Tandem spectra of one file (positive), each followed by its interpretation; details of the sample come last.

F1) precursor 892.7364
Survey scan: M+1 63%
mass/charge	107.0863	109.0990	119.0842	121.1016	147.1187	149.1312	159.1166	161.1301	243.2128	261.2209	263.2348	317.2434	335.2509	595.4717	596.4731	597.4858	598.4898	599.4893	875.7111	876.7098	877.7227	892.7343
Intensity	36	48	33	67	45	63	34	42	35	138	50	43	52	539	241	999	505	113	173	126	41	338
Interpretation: Lipid: TG 54:8 (C57H94O6, [M+NH4]+). Retention time: 448 s. Collision energy 20.
Fragment ions: 121.1016 = C9H13+ | 261.2209 = C18H29O+ | 595.4717 = C39H63O4+ | 597.4858 = C39H65O4+ | 875.7111 = C57H95O6+ | 876.7098 = C56H94NO6+ | 892.7343 = precursor

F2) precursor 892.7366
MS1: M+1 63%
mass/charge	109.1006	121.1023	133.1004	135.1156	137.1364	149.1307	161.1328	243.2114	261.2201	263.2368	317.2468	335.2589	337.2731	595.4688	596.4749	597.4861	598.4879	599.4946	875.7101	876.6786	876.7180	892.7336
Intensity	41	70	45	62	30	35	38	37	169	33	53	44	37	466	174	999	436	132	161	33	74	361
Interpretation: [M+NH4]+ of TG 54:8, C57H94O6 (rule-based lipid annotation). Only the total of carbons and double bonds is known. Retention time: 449 s. Collision energy 20.
Fragment ions: 109.1006 = C8H13+ | 133.1004 = C10H13+ | 261.2201 = C18H29O+ | 317.2468 = C21H33O2+ | 335.2589 = C21H35O3+ | 595.4688 = C39H63O4+ | 597.4861 = C39H65O4+ | 875.7101 = C57H95O6+ | 892.7336 = precursor

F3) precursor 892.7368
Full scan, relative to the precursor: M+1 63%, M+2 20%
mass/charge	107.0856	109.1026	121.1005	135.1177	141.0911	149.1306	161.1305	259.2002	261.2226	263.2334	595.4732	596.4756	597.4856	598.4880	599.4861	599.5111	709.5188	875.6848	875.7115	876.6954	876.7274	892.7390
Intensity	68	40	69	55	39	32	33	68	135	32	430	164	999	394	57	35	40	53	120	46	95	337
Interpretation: Lipid: TG 54:8 (C57H94O6, [M+NH4]+). Retention time: 450 s. Collision energy 20.
Fragment ions: 107.0856 = C8H11+ | 121.1005 = C9H13+ | 135.1177 = C10H15+ | 261.2226 = C18H29O+ | 595.4732 = C39H63O4+ | 597.4856 = C39H65O4+ | 875.7115 = C57H95O6+ | 892.7390 = precursor

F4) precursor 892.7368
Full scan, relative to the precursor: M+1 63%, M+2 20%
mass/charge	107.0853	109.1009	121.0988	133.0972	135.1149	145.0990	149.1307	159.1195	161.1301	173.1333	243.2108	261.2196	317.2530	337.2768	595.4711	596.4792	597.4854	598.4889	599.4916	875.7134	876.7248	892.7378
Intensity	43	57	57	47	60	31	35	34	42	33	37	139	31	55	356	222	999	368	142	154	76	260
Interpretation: Level 3: TG 54:8 | C57H94O6 | [M+NH4]+. Retention time: 450 s. Collision energy 20.
Fragment ions: 107.0853 = C8H11+ | 109.1009 = C8H13+ | 595.4711 = C39H63O4+ | 596.4792 = C39H64O4+• | 597.4854 = C39H65O4+ | 875.7134 = C57H95O6+ | 892.7378 = precursor

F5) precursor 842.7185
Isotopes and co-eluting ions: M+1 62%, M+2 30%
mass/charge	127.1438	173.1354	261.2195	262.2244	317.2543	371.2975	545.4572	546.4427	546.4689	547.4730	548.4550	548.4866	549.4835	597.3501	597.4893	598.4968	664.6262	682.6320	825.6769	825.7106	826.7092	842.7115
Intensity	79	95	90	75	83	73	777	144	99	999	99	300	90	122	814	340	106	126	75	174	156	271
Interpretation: Composition C53H96NO6+; not identified further. Class: Glycerolipids. Retention time: 451 s. Collision energy 20.
Fragment ions: 545.4572 = C35H61O4+ | 547.4730 = C35H63O4+ | 548.4866 = C31H66NO6+ | 597.4893 = C39H65O4+ | 598.4968 = C39H66O4+• | 664.6262 = C42H82NO4+ | 682.6320 = C42H84NO5+ | 826.7092 = C53H94O6+•

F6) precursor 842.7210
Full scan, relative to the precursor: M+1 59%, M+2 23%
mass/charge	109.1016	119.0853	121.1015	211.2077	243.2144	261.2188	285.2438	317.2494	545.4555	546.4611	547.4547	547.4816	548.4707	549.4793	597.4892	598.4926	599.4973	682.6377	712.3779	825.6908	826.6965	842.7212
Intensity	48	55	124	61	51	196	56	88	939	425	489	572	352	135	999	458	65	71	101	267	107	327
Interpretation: Composition C53H96NO6+; not identified further. Class: Glycerolipids. Retention time: 452 s. Collision energy 20.
Fragment ions: 109.1016 = C8H13+ | 119.0853 = C9H11+ | 121.1015 = C9H13+ | 285.2438 = C17H33O3+ | 317.2494 = C21H33O2+ | 545.4555 = C35H61O4+ | 597.4892 = C39H65O4+ | 682.6377 = C42H84NO5+ | 842.7212 = precursor

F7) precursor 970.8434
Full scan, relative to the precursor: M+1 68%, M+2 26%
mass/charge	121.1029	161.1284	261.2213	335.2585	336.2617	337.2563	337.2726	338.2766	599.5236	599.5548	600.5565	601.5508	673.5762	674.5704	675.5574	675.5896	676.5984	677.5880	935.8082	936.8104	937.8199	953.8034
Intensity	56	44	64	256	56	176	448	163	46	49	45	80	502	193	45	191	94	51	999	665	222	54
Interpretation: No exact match. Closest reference: TG 58:4;O ([M+NH4]+ 972.8590), shifted by -2.0157 (-H2). That gives C61H108O7 ([M+NH4]+). The scaffold is a hypothesis. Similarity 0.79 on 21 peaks. Retention time: 455 s. Collision energy 20.
Fragment ions: 261.2213 = C18H29O+ | 335.2585 = C21H35O3+ | 337.2726 = C21H37O3+ | 600.5565 = C36H74NO5+ | 673.5762 = C43H77O5+ | 674.5704 = C42H76NO5+ | 675.5896 = C43H79O5+ | 936.8104 = C61H108O6+•

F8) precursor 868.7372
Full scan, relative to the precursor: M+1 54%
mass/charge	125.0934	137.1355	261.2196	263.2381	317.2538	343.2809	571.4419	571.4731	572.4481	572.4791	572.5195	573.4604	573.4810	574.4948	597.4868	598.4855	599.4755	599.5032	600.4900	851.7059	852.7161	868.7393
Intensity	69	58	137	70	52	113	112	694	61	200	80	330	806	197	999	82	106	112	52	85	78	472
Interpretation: [M+NH4]+ of TG 52:6, C55H94O6 (rule-based lipid annotation). Retention time: 455 s. Collision energy 20.
Fragment ions: 263.2381 = C18H31O+ | 571.4731 = C37H63O4+ | 574.4948 = C37H66O4+• | 597.4868 = C39H65O4+ | 598.4855 = C38H64NO4+ | 599.5032 = C39H67O4+ | 868.7393 = precursor

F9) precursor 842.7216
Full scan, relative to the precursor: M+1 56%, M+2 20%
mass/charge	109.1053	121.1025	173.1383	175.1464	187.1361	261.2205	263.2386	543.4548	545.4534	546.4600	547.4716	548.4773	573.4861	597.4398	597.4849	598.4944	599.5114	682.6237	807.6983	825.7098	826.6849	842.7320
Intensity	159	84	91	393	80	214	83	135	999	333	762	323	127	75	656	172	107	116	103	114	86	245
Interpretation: [M+NH4]+ of TG 50:5, C53H92O6 (rule-based lipid annotation). Retention time: 456 s. Collision energy 20.
Fragment ions: 261.2205 = C18H29O+ | 545.4534 = C35H61O4+ | 547.4716 = C35H63O4+ | 573.4861 = C37H65O4+ | 597.4849 = C39H65O4+ | 598.4944 = C39H66O4+• | 682.6237 = C46H82O3+• | 842.7320 = precursor

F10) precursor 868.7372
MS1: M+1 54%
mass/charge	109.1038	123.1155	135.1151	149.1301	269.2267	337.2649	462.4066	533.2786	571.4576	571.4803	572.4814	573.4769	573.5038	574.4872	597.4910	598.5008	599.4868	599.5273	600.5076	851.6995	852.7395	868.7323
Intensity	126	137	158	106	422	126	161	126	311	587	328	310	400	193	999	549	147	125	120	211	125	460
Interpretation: Composition C55H98NO6+; not identified further. Class: Glycerolipids. Retention time: 456 s. Collision energy 20.
Fragment ions: 269.2267 = C20H29+ | 462.4066 = C30H54O3+• | 571.4576 = C36H61NO4+• | 572.4814 = C37H64O4+• | 573.4769 = C36H63NO4+• | 597.4910 = C39H65O4+ | 598.5008 = C35H68NO6+ | 868.7323 = precursor

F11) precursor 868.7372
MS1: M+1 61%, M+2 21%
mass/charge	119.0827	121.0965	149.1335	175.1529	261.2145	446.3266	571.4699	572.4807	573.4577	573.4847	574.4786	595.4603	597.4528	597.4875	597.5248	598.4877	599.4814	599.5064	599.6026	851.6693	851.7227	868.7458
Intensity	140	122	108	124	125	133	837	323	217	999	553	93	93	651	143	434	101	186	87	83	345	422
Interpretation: Level 3: TG 52:6 | C55H94O6 | [M+NH4]+. Retention time: 456 s. Collision energy 20.
Fragment ions: 446.3266 = C27H44NO4+ | 571.4699 = C37H63O4+ | 572.4807 = C37H64O4+• | 573.4847 = C37H65O4+ | 597.4528 = C38H61O5+ | 597.4875 = C39H65O4+ | 597.5248 = C40H69O3+ | 599.5064 = C39H67O4+ | 868.7458 = precursor

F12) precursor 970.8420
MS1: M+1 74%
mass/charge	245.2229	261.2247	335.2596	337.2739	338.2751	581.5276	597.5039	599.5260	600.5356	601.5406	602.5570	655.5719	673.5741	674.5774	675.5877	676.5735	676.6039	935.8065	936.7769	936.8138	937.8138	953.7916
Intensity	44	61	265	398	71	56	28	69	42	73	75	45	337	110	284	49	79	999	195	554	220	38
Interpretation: Ion formula probably C61H112NO7+. Retention time: 457 s. Collision energy 20.
Fragment ions: 335.2596 = C21H35O3+ | 337.2739 = C21H37O3+ | 581.5276 = C40H69O2+ | 599.5260 = C36H71O6+ | 600.5356 = C39H70NO3+ | 601.5406 = C36H73O6+ | 673.5741 = C43H77O5+ | 935.8065 = C61H107O6+ | 936.8138 = C61H108O6+•

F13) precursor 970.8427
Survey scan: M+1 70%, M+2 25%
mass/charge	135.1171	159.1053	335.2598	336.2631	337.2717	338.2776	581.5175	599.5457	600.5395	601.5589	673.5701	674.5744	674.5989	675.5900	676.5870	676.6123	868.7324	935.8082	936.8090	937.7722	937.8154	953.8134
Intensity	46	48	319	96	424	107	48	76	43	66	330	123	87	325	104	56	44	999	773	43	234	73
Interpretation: Ion formula probably C61H112NO7+. Retention time: 457 s. Collision energy 20.
Fragment ions: 135.1171 = C10H15+ | 335.2598 = C21H35O3+ | 601.5589 = C40H73O3+ | 675.5900 = C43H79O5+ | 676.5870 = C42H78NO5+ | 676.6123 = C39H82NO7+ | 935.8082 = C61H107O6+ | 936.8090 = C61H108O6+• | 953.8134 = C61H109O7+

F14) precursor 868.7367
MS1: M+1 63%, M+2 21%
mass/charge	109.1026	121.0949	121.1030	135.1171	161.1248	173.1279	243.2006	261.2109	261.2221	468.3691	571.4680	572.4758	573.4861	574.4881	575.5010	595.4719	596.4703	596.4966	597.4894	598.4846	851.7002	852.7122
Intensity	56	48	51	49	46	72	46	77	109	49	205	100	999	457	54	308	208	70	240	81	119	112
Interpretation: Composition C55H98NO6+; not identified further. Class: Glycerolipids. Retention time: 457 s. Collision energy 20.
Fragment ions: 135.1171 = C10H15+ | 261.2221 = C18H29O+ | 468.3691 = C27H50NO5+ | 573.4861 = C37H65O4+ | 575.5010 = C37H67O4+ | 595.4719 = C39H63O4+ | 596.4703 = C38H62NO4+ | 597.4894 = C39H65O4+ | 598.4846 = C38H64NO4+ | 852.7122 = C54H94NO6+

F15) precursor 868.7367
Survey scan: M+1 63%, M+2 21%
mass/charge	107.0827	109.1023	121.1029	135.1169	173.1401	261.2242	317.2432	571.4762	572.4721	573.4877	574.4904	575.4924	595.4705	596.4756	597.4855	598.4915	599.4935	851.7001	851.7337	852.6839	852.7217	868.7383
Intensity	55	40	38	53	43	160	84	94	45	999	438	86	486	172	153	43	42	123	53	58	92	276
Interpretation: Level 3: TG 52:6 | C55H94O6 | [M+NH4]+. Retention time: 458 s. Collision energy 20.
Fragment ions: 135.1169 = C10H15+ | 573.4877 = C37H65O4+ | 595.4705 = C39H63O4+ | 597.4855 = C39H65O4+ | 868.7383 = precursor

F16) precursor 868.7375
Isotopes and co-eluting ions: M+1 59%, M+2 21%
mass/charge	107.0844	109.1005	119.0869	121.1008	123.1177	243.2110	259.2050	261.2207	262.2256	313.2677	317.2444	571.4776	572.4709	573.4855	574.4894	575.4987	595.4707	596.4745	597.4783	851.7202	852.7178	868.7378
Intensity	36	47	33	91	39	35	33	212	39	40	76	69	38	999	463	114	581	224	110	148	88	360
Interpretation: Level 3: TG 52:6 | C55H94O6 | [M+NH4]+. Retention time: 458 s. Collision energy 20.
Fragment ions: 109.1005 = C8H13+ | 121.1008 = C9H13+ | 261.2207 = C18H29O+ | 573.4855 = C37H65O4+ | 595.4707 = C39H63O4+ | 868.7378 = precursor

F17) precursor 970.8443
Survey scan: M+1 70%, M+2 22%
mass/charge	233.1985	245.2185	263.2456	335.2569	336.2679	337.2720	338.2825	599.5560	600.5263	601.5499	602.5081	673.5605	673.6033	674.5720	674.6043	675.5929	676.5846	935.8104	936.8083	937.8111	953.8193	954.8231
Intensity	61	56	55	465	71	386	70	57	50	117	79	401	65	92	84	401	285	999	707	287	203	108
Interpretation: Ion formula probably C61H112NO7+. Retention time: 459 s. Collision energy 20.
Fragment ions: 335.2569 = C21H35O3+ | 336.2679 = C24H34N+ | 337.2720 = C21H37O3+ | 338.2825 = C24H36N+ | 673.5605 = C42H75NO5+• | 674.5720 = C42H76NO5+ | 675.5929 = C43H79O5+ | 676.5846 = C42H78NO5+ | 935.8104 = C61H107O6+ | 953.8193 = C61H109O7+ | 954.8231 = C61H110O7+•

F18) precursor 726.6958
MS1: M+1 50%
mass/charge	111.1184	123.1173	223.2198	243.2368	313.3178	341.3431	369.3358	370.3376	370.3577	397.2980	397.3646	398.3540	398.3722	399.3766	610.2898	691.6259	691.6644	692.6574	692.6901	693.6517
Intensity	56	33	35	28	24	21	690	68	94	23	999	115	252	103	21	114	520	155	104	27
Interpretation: Head-group and chain ions give diacylglycerol: DG 20:0_22:0, C45H88O5, [M+NH4]+. Retention time: 459 s. Collision energy 20.
Fragment ions: 369.3358 = C23H45O3+ | 398.3540 = C28H46O+• | 692.6574 = C44H86NO4+

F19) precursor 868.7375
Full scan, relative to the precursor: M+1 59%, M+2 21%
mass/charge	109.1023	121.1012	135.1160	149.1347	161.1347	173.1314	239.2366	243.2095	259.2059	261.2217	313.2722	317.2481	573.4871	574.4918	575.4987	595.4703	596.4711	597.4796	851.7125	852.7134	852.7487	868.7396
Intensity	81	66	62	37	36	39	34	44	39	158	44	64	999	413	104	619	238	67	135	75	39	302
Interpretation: triacylglycerol; TG 52:6; C55H94O6; [M+NH4]+. Retention time: 459 s. Collision energy 20.
Fragment ions: 121.1012 = C9H13+ | 135.1160 = C10H15+ | 243.2095 = C18H27+ | 261.2217 = C18H29O+ | 313.2722 = C19H37O3+ | 317.2481 = C21H33O2+ | 573.4871 = C37H65O4+ | 595.4703 = C39H63O4+ | 851.7125 = C55H95O6+ | 868.7396 = precursor

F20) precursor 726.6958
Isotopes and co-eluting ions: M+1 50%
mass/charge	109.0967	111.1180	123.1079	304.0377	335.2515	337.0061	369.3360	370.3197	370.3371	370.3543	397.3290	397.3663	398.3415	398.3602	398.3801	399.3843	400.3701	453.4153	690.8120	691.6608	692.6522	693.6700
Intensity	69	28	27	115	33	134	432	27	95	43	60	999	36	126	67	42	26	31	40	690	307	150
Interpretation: Composition C45H92NO5+; not identified further. Class: Glycerolipids. Retention time: 460 s. Collision energy 20.
Fragment ions: 369.3360 = C23H45O3+ | 397.3290 = C24H45O4+ | 397.3663 = C25H49O3+ | 398.3801 = C28H48N+ | 399.3843 = C25H51O3+ | 691.6608 = C45H87O4+ | 692.6522 = C44H86NO4+

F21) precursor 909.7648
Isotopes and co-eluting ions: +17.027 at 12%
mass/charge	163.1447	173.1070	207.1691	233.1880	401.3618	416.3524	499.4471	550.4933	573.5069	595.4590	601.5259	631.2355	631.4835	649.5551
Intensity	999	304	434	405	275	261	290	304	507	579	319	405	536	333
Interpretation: Composition C57H101N2O6+; not identified further. This ion alone may not settle the call. Retention time: 460 s. Collision energy 20.
Fragment ions: 163.1447 = C7H19N2O2+ | 173.1070 = C11H13N2+ | 401.3618 = C24H49O4+ | 416.3524 = C27H46NO2+ | 499.4471 = C29H59N2O4+ | 573.5069 = C34H69O6+ | 595.4590 = C38H61NO4+• | 631.4835 = C38H65NO6+•

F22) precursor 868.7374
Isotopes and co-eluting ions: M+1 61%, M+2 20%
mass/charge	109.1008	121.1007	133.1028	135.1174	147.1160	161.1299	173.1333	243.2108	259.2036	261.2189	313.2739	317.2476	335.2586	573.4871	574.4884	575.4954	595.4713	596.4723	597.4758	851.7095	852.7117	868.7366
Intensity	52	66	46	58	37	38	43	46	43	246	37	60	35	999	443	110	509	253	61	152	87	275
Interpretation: Lipid: TG 52:6 (C55H94O6, [M+NH4]+). Retention time: 461 s. Collision energy 20.
Fragment ions: 109.1008 = C8H13+ | 121.1007 = C9H13+ | 135.1174 = C10H15+ | 173.1333 = C13H17+ | 243.2108 = C18H27+ | 317.2476 = C21H33O2+ | 573.4871 = C37H65O4+ | 595.4713 = C39H63O4+ | 851.7095 = C55H95O6+ | 852.7117 = C54H94NO6+ | 868.7366 = precursor

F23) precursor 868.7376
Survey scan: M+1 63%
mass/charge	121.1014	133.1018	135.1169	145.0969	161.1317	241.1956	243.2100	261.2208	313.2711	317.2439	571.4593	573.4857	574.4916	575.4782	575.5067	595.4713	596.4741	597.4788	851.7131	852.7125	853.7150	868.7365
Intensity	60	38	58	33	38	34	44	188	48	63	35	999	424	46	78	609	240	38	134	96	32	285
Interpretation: Lipid: TG 52:6 (C55H94O6, [M+NH4]+). Retention time: 462 s. Collision energy 20.
Fragment ions: 121.1014 = C9H13+ | 135.1169 = C10H15+ | 243.2100 = C18H27+ | 261.2208 = C18H29O+ | 573.4857 = C37H65O4+ | 595.4713 = C39H63O4+ | 851.7131 = C55H95O6+ | 852.7125 = C54H94NO6+ | 868.7365 = precursor

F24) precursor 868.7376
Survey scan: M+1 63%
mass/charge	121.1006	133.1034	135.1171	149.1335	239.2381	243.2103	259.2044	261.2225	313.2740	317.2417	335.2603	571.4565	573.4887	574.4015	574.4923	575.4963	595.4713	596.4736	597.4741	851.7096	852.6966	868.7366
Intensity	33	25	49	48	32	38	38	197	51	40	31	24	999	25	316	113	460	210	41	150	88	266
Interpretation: triacylglycerol; TG 52:6; C55H94O6; [M+NH4]+. Retention time: 463 s. Collision energy 20.
Fragment ions: 135.1171 = C10H15+ | 261.2225 = C18H29O+ | 313.2740 = C19H37O3+ | 573.4887 = C37H65O4+ | 595.4713 = C39H63O4+ | 851.7096 = C55H95O6+ | 868.7366 = precursor

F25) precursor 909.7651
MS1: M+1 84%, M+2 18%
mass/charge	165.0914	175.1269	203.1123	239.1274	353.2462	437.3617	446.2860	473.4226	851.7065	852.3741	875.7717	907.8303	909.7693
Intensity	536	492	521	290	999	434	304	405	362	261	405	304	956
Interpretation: Composition C57H101N2O6+; not identified further. This ion alone may not settle the call. Retention time: 464 s. Collision energy 20.
Fragment ions: 165.0914 = C10H13O2+ | 239.1274 = C13H19O4+ | 353.2462 = C24H33O2+ | 437.3617 = C27H49O4+ | 446.2860 = C33H36N+ | 909.7693 = precursor

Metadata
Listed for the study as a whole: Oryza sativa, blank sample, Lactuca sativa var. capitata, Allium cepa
MS platform: Waters Xevo G2 Q-Tof
Sample metadata: tissue: spike inflorescence; organism: Zingiber mioga
Title: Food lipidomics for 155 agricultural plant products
